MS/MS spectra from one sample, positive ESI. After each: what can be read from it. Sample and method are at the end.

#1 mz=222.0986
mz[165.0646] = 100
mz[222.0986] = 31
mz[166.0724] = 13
C9H12N5O2+; most likely C9H11N5O2 as [M+H]+. No structure assigned. Estimated probability 0.92. Eluted at 3.8 min.
Peaks:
- 222.0986 = precursor
- 166.0724 = C6H8N5O+ (C3H4O lost)
- 165.0646 = C6H7N5O+•
Chance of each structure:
- Isosepiapterin, CCC(=O)C1=Nc2c([nH]c(N)nc2=O)NC1 as [M+H]+ 0.27
- Dihydrobiopterin, CC(O)C(O)C1=Nc2c([nH]c(N)nc2=O)NC1 as [M+H-H2O]+ 0.03
- not listed 0.70

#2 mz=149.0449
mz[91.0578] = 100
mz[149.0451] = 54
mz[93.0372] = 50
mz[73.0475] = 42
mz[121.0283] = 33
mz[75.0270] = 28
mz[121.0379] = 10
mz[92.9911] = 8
Unassigned. Eluted at 4.7 min.

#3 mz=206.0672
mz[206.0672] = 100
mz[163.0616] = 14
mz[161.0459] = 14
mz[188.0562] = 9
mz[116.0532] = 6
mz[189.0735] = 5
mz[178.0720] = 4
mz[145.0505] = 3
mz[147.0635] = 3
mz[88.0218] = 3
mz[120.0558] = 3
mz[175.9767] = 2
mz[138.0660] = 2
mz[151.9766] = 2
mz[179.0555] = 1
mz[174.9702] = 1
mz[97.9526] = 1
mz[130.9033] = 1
C8H8N5O2+; most likely C8H7N5O2 as [M+H]+. No structure assigned. Class: Pteridines and derivatives. Estimated probability 0.96. Eluted at 3.2 min.
Peaks:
- 206.0672 = precursor
- 188.0562 = C8H6N5O+ (H2O lost)
- 178.0720 = C7H8N5O+ (CO lost)
- 163.0616 = C7H7N4O+ (HNCO lost)
- 161.0459 = C7H5N4O+ (CH3NO lost)
- 145.0505 = C7H5N4+ (CH3NO2 lost)
- 138.0660 = C6H8N3O+ (C2N2O lost)
- 120.0558 = C6H6N3+ (C2H2N2O2 lost)
Chance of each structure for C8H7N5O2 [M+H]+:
- 6-acetyl-2-amino-3H-pteridin-4-one, CC(=O)c1cnc2nc(N)[nH]c(=O)c2n1 0.15
- 7-acetyl-2-amino-3H-pteridin-4-one, CC(=O)c1cnc2c(=O)[nH]c(N)nc2n1 0.11
- fpreQ1, NC1=NC(=O)C2=C(CNC=O)C=NC2=N1 0.11
- not listed 0.63

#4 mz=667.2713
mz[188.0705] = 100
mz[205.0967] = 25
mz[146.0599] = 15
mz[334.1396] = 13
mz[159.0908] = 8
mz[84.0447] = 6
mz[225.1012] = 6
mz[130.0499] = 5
Ion formula C32H39N6O10+; adduct and structure open. Estimated probability 1.00. Eluted at 4.3 min.
Peaks:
- 334.1396 = C16H20N3O5+
- 205.0967 = C11H13N2O2+
- 188.0705 = C11H10NO2+
- 146.0599 = C9H8NO+
- 130.0499 = C5H8NO3+
- 84.0447 = C4H6NO+
Chance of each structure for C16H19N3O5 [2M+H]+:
- Golotimod, NC(CCC(=O)NC(Cc1c[nH]c2ccccc12)C(=O)O)C(=O)O 0.30
- not listed 0.70

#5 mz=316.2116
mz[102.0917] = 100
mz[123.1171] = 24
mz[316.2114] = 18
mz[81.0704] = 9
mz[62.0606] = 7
C16H30NO5+; most likely C16H29NO5 as [M+H]+. No structure assigned. Estimated probability 0.91. Eluted at 3.4 min.
Peaks:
- 316.2114 = precursor
- 123.1171 = C9H15+ (C7H15NO5 lost)
- 102.0917 = C5H12NO+
- 81.0704 = C6H9+
- 62.0606 = C2H8NO+
Chance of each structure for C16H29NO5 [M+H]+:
- COC(=O)CCC(=O)OCCN1C(C)(C)CC(O)CC1(C)C 0.06
- CC1(C)CC(OC(=O)CCCC(=O)O)CC(C)(C)N1CCO (in silico) 0.03
- COC(=O)CCC(=O)OC1CC(C)(C)N(CCO)C(C)(C)C1 (in silico) 0.03
- not listed 0.88

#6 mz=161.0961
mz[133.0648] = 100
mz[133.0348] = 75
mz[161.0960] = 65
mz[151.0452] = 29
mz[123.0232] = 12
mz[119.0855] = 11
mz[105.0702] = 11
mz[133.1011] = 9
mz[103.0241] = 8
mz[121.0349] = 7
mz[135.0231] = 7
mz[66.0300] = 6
Ion formula C11H13O+; adduct and structure open. Estimated probability 0.99. Eluted at 3.6 min.
Peaks:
- 161.0960 = precursor
- 133.1011 = C10H13+ (CO lost)
- 133.0648 = C9H9O+ (C2H4 lost)
- 119.0855 = C9H11+ (C2H2O lost)
- 105.0702 = C8H9+ (C3H4O lost)
Chance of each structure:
- Ethyl 3-phenylpropionate, CCOC(=O)CCc1ccccc1 as [M+H-H2O]+ 0.32
- 3-(4-ethylphenyl)propanoic Acid, CCc1ccc(CCC(=O)O)cc1 as [M+H-H2O]+ 0.04
- 1-(4-ethylphenyl)prop-2-en-1-one, C=CC(=O)c1ccc(CC)cc1 as [M+H]+ 0.04
- not listed 0.60

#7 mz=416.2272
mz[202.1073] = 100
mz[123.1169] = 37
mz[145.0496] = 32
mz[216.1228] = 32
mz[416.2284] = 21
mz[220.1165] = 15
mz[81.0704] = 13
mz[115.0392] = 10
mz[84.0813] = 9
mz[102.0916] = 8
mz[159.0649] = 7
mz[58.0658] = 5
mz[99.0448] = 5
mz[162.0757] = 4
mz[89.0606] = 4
C20H34NO8+; most likely C20H33NO8 as [M+H]+. No structure assigned. Estimated probability 0.93. Eluted at 4.2 min.
Peaks:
- 416.2284 = precursor
- 216.1228 = C10H18NO4+
- 202.1073 = C9H16NO4+
- 162.0757 = C6H12NO4+
- 159.0649 = C7H11O4+
- 145.0496 = C6H9O4+
- 123.1169 = C9H15+
- 115.0392 = C5H7O3+
- 102.0916 = C5H12NO+
- 99.0448 = C5H7O2+
- 89.0606 = C4H9O2+
- 84.0813 = C5H10N+
- 81.0704 = C6H9+
- 58.0658 = C3H8N+

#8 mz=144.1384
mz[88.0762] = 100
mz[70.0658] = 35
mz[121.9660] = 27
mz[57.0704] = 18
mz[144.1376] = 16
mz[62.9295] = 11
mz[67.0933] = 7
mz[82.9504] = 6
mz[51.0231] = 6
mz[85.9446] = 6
C8H18NO+; most likely C8H17NO as [M+H]+. No structure assigned. Estimated probability 0.92. Eluted at 6.4 min.
Peaks:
- 144.1376 = precursor
- 88.0762 = C4H10NO+ (C4H8 lost)
- 70.0658 = C4H8N+ (C4H10O lost)
- 57.0704 = C4H9+ (C4H9NO lost)
- 51.0231 = C4H3+ (C4H15NO lost)

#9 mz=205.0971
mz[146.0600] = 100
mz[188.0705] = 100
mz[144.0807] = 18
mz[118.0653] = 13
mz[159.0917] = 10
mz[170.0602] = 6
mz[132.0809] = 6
Neutral formula C11H12N2O2 ([M+H]+); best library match Tryptophan, SMILES NC(Cc1c[nH]c2ccccc12)C(=O)O. The spectrum does not separate it from O=C(O)CNCc1c[nH]c2ccccc12. Eluted at 3.1 min.
Peaks:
- 188.0705 = C11H10NO2+ (NH3 lost)
- 170.0602 = C11H8NO+ (H2O + NH3 lost)
- 159.0917 = C10H11N2+ (CH2O2 lost)
- 146.0600 = C9H8NO+ (C2H5NO lost)
- 144.0807 = C10H10N+ (CH3NO2 lost)
- 132.0809 = C9H10N+ (C2H3NO2 lost)
- 118.0653 = C8H8N+ (C3H5NO2 lost)

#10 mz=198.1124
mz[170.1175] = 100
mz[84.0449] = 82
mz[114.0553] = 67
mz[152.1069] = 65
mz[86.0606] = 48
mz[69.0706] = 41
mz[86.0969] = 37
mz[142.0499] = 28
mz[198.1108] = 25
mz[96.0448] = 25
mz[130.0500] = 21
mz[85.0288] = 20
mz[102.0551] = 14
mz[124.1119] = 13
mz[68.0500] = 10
Ion formula C10H16NO3+; adduct and structure open. Estimated probability 1.00. Eluted at 3.1 min.
Peaks:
- 198.1108 = precursor
- 170.1175 = C9H16NO2+ (CO lost)
- 152.1069 = C9H14NO+ (CH2O2 lost)
- 142.0499 = C6H8NO3+ (C4H8 lost)
- 130.0500 = C5H8NO3+ (C5H8 lost)
- 124.1119 = C8H14N+ (C2H2O3 lost)
- 114.0553 = C5H8NO2+ (C5H8O lost)
- 102.0551 = C4H8NO2+ (C6H8O lost)
- 96.0448 = C5H6NO+ (C5H10O2 lost)
- 86.0969 = C5H12N+ (C5H4O3 lost)
- 86.0606 = C4H8NO+ (C6H8O2 lost)
- 85.0288 = C4H5O2+ (C6H11NO lost)
- 84.0449 = C4H6NO+ (C6H10O2 lost)
- 69.0706 = C5H9+ (C5H7NO3 lost)
- 68.0500 = C4H6N+ (C6H10O3 lost)

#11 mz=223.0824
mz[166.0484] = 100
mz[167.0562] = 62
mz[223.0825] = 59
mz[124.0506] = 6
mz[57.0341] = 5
C9H11N4O3+; most likely C9H10N4O3 as [M+H]+. No structure assigned. Class: Pteridines and derivatives. Estimated probability 1.00. Eluted at 3.6 min.
Peaks:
- 223.0825 = precursor
- 167.0562 = C6H7N4O2+ (C3H4O lost)
- 166.0484 = C6H6N4O2+•
- 124.0506 = C5H6N3O+ (C4H5NO2 lost)
- 57.0341 = C3H5O+ (C6H6N4O2 lost)
Chance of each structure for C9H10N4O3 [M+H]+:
- CCC(=O)C1=NC2C(O)=NC(O)=NC2=NC1 (in silico) 0.14
- not listed 0.86

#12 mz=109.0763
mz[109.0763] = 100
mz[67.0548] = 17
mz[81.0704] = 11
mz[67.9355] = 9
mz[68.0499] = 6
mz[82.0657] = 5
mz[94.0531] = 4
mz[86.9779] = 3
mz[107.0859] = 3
Ion formula C6H9N2+; adduct and structure open. Estimated probability 1.00. Eluted at 4.7 min.
Peaks:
- 109.0763 = precursor
- 94.0531 = C5H6N2+•
- 82.0657 = C5H8N+ (HCN lost)
- 68.0499 = C4H6N+ (C2H3N lost)
- 67.0548 = C5H7+ (CH2N2 lost)

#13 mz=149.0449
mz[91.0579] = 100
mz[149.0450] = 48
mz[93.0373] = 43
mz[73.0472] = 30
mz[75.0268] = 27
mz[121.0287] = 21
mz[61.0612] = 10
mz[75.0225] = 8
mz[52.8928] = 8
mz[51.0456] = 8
Unassigned. Eluted at 4.9 min.

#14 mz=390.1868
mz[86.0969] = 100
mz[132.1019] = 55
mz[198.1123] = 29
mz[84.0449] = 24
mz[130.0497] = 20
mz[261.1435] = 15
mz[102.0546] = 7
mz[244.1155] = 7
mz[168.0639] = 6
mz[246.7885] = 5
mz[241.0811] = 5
C16H28N3O8+; most likely C16H27N3O8 as [M+H]+. No structure assigned. Class: Carboxylic acids and derivatives. Estimated probability 1.00. Eluted at 3.6 min.
Peaks:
- 198.1123 = C10H16NO3+ (C6H12N2O5 lost)
- 132.1019 = C6H14NO2+
- 130.0497 = C5H8NO3+
- 102.0546 = C4H8NO2+
- 86.0969 = C5H12N+
- 84.0449 = C4H6NO+
Chance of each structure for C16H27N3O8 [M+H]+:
- CC(C)CC(NC(=O)CCC(NC(=O)CCC(N)C(=O)O)C(=O)O)C(=O)O (in silico) 0.19
- not listed 0.81

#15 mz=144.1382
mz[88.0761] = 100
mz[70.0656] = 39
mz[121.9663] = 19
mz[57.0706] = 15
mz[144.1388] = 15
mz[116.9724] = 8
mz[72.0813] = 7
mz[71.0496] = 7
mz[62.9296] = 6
C8H18NO+; most likely C8H17NO as [M+H]+. No structure assigned. Estimated probability 0.94. Eluted at 5.1 min.
Peaks:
- 144.1388 = precursor
- 88.0761 = C4H10NO+ (C4H8 lost)
- 72.0813 = C4H10N+ (C4H8O lost)
- 71.0496 = C4H7O+ (C4H11N lost)
- 70.0656 = C4H8N+ (C4H10O lost)
- 57.0706 = C4H9+ (C4H9NO lost)

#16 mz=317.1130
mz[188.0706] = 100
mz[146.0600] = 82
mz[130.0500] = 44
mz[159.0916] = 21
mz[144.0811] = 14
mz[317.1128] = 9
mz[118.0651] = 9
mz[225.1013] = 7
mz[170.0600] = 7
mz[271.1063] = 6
Ion formula C16H17N2O5+; adduct and structure open. Estimated probability 1.00. Eluted at 4.3 min.
Peaks:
- 317.1128 = precursor
- 188.0706 = C11H10NO2+ (C5H7NO3 lost)
- 170.0600 = C11H8NO+ (C5H9NO4 lost)
- 159.0916 = C10H11N2+ (C6H6O5 lost)
- 146.0600 = C9H8NO+ (C7H9NO4 lost)
- 144.0811 = C10H10N+ (C6H7NO5 lost)
- 130.0500 = C5H8NO3+ (C11H9NO2 lost)
- 118.0651 = C8H8N+ (C8H9NO5 lost)
Chance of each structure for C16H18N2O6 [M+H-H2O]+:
- O=C(O)CCC(NC(Cc1c[nH]c2ccccc12)C(=O)O)C(=O)O 0.30
- O=C(CCC(O)C(=O)O)NC(Cc1c[nH]c2ccccc12)C(=O)O 0.09
- not listed 0.61

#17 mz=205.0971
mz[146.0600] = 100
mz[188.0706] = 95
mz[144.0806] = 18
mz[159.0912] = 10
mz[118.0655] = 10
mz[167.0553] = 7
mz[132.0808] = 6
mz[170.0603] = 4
Tryptophan, C11H12N2O2, [M+H]+, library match (level 2). SMILES NC(Cc1c[nH]c2ccccc12)C(=O)O The isomer O=C(O)CNCc1c[nH]c2ccccc12 fits about as well. Eluted at 2.2 min.
Peaks:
- 188.0706 = C11H10NO2+ (NH3 lost)
- 170.0603 = C11H8NO+ (H2O + NH3 lost)
- 159.0912 = C10H11N2+ (CH2O2 lost)
- 146.0600 = C9H8NO+ (C2H5NO lost)
- 144.0806 = C10H10N+ (CH3NO2 lost)
- 132.0808 = C9H10N+ (C2H3NO2 lost)
- 118.0655 = C8H8N+ (C3H5NO2 lost)

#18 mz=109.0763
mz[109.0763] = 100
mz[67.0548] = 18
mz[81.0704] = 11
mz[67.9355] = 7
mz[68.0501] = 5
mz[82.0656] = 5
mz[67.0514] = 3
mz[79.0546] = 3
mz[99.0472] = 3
C6H9N2+; most likely C6H8N2 as [M+H]+. No structure assigned. Estimated probability 0.94. Eluted at 4.0 min.
Peaks:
- 109.0763 = precursor
- 82.0656 = C5H8N+ (HCN lost)
- 68.0501 = C4H6N+ (C2H3N lost)
- 67.0548 = C5H7+ (CH2N2 lost)
Chance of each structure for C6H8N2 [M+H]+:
- 2,6-dimethylpyrazine, Cc1cncc(C)n1 0.13
- 2,4-dimethylpyrimidine, Cc1ccnc(C)n1 0.06
- 2,3-dimethylpyrazine, Cc1nccnc1C 0.04
- 2,5-dimethylpyrazine, Cc1cnc(C)cn1 0.03
- not listed 0.74

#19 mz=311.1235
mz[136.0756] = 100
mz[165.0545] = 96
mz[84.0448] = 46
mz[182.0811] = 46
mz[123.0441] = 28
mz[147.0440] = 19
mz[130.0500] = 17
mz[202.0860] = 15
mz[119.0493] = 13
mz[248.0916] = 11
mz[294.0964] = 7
[M+H]+ of Glutamyltyrosine (C14H18N2O6); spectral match. O=C(O)C(Cc1ccc(O)cc1)NC(=O)CCC(N)C(=O)O. Eluted at 2.2 min.
Peaks:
- 248.0916 = C13H14NO4+ (CH5NO2 lost)
- 202.0860 = C12H12NO2+ (C2H7NO4 lost)
- 182.0811 = C9H12NO3+ (piece *NC(Cc1ccc(O)cc1)C(=O)O)
- 165.0545 = C9H9O3+ (piece *C(Cc1ccc(O)cc1)C(=O)O)
- 147.0440 = C9H7O2+ (C5H12N2O4 lost)
- 136.0756 = C8H10NO+ tyrosine immonium
- 130.0500 = C5H8NO3+ (piece *C(=O)CCC(N)C(=O)O)
- 123.0441 = C7H7O2+ (C7H12N2O4 lost)
- 119.0493 = C8H7O+ (C6H12N2O5 lost)
- 84.0448 = C4H6NO+

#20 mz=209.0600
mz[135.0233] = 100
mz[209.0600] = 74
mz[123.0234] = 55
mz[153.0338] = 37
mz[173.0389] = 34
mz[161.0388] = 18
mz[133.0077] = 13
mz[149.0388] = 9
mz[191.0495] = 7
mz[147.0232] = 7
Precursor ion composition C14H9O2+; no structure assigned. Eluted at 2.6 min.

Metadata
Source: Synechococcus elongatus
Mass spectrometer: Q Exactive HF
Preparation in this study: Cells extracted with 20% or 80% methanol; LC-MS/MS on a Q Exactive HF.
Sample metadata: genotype: cutA deletion; extract: 20% methanol; strain: PCC 7942
Project: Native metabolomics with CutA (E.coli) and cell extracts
Keywords: Native metabolomics, CutA
Accession: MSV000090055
